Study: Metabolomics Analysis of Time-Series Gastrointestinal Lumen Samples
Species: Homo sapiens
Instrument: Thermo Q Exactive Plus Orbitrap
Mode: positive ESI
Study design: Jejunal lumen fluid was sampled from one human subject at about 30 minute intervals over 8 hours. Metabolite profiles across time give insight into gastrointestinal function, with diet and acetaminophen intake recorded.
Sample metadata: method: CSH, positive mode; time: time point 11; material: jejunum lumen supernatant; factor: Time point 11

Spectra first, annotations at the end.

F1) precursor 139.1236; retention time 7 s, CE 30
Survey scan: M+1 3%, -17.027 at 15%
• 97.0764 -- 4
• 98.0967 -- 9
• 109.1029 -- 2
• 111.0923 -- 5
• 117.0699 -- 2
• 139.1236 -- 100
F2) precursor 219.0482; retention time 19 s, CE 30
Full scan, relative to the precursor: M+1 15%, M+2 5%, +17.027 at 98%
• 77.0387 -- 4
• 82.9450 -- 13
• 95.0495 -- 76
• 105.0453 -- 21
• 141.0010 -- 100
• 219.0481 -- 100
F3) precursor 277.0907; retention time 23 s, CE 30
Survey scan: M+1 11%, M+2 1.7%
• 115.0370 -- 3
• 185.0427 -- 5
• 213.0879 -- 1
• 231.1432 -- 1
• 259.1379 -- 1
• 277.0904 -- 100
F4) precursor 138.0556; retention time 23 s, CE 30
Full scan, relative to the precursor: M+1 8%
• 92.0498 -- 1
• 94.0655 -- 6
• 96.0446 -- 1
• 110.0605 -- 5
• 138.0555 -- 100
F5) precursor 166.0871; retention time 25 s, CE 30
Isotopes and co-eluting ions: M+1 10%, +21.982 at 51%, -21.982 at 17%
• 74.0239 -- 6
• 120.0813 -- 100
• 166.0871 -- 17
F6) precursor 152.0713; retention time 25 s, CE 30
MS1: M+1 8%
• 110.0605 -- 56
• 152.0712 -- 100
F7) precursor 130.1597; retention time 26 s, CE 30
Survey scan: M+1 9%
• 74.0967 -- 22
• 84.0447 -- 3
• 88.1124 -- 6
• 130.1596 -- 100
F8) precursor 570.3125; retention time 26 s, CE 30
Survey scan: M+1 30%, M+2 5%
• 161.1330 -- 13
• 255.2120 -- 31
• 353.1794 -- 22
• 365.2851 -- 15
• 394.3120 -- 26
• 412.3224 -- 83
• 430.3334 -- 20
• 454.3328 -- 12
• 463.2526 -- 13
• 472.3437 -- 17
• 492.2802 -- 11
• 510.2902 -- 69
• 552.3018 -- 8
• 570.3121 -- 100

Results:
F1 (139.1236): Ion formula C8H15N2+; adduct and structure open.
Peak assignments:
- 97.0764 C5H9N2+ (C3H6 lost)
- 98.0967 C6H12N+ (C2H3N lost)
- 111.0923 C6H11N2+ (C2H4 lost)
- 139.1236 C8H15N2+ (precursor)
F2 (219.0482): Ion formula C12H11O2S+; adduct and structure open. Class: Benzene and substituted derivatives.
Peak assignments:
- 77.0387 C6H5+
- 95.0495 C6H7O+
- 141.0010 C6H5O2S+ (C6H6 lost)
- 219.0481 C12H11O2S+ (precursor)
F3 (277.0907): Likely formula C9H18O8 ([M+Na]+, ion C9H18NaO8+).
Possible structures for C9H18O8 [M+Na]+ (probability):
- 0.39 OCC(O)COC1OC(CO)C(O)C(O)C1O
- 0.31 2-(alpha-galactosyl)glycerol, OCC(CO)OC1OC(CO)C(O)C(O)C1O
- 0.30 not listed
Peak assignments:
- 115.0370 C3H8NaO3+
- 185.0427 C6H10NaO5+ (C3H8O3 lost)
- 277.0904 C9H18NaO8+ (precursor)
F4 (138.0556): Ion formula C7H8NO2+; adduct and structure open. Class: Pyridines and derivatives.
Peak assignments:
- 92.0498 C6H6N+ (CH2O2 lost)
- 94.0655 C6H8N+ (CO2 lost)
- 96.0446 C5H6NO+ (C2H2O lost)
- 110.0605 C6H8NO+ (CO lost)
- 138.0555 C7H8NO2+ (precursor)
F5 (166.0871): C9H11NO2, seen as [M+H]+. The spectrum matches Phenylalanine, NC(Cc1ccccc1)C(=O)O (MSI level 2).
Peak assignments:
- 120.0813 C8H10N+ (CH2O2 lost)
- 166.0871 C9H12NO2+ (precursor)
F6 (152.0713): Ion formula C8H10NO2+; adduct and structure open.
Peak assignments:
- 110.0605 C6H8NO+ (C2H2O lost)
- 152.0712 C8H10NO2+ (precursor)
F7 (130.1597): Ion formula C8H20N+; adduct and structure open.
Peak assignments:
- 74.0967 C4H12N+ (C4H8 lost)
- 88.1124 C5H14N+ (C3H6 lost)
- 130.1596 C8H20N+ (precursor)
F8 (570.3125): Likely formula C29H47NO8S ([M+H]+, ion C29H48NO8S+).
Peak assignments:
- 161.1330 C12H17+
- 255.2120 C19H27+
- 353.1794 C19H29O4S+
- 365.2851 C26H37O+
- 394.3120 C27H40NO+
- 412.3224 C27H42NO2+
- 430.3334 C27H44NO3+
- 463.2526 C26H39O5S+
- 472.3437 C29H46NO4+ (H2O4S lost)
- 492.2802 C27H42NO5S+ (C2H6O3 lost)
- 510.2902 C27H44NO6S+ (C2H4O2 lost)
- 552.3018 C29H46NO7S+ (H2O lost)
- 570.3121 C29H48NO8S+ (precursor)
